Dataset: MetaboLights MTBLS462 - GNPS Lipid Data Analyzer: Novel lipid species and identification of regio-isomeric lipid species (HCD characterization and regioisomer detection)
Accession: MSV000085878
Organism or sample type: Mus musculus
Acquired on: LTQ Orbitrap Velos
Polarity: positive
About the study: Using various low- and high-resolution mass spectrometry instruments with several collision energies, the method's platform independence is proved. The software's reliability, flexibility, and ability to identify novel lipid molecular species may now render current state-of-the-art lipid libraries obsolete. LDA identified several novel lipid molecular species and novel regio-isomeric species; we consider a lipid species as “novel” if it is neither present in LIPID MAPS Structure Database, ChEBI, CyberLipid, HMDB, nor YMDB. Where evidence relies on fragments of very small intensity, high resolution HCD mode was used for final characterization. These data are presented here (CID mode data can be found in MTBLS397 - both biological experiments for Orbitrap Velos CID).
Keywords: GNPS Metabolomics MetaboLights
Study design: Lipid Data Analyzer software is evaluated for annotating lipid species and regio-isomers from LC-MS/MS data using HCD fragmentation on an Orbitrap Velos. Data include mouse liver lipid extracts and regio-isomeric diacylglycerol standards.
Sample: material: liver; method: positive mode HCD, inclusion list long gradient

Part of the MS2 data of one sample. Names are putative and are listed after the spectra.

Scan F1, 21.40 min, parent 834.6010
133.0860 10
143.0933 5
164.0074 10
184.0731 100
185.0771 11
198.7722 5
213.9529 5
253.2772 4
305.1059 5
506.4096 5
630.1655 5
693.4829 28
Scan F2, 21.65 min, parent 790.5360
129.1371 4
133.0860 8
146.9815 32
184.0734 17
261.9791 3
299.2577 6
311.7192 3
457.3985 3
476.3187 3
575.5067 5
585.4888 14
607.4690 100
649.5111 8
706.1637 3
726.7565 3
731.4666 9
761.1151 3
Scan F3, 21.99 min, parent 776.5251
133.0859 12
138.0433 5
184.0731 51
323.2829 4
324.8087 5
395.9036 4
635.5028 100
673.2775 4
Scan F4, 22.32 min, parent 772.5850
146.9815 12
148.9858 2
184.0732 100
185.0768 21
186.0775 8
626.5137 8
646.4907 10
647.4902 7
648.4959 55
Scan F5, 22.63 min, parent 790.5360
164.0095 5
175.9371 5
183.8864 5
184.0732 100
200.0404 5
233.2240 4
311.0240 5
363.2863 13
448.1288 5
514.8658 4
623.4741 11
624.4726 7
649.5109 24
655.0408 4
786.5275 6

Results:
F1 (834.6010): Likely formula C48H84NO8P ([M+H]+, ion C48H85NO8P+). Likely class: Glycerophospholipids.
F2 (790.5360): Ion formula C43H78NNaO8P+; adduct and structure open. Likely class: Glycerophospholipids.
F3 (776.5251): Ion formula C44H75NO8P+; adduct and structure open. Likely class: Glycerophospholipids.
F4 (772.5850): Best ion formula, uncertain: C43H83NO8P+.
F5 (790.5360): Ion formula C45H77NO8P+; adduct and structure open. Likely class: Glycerophospholipids.
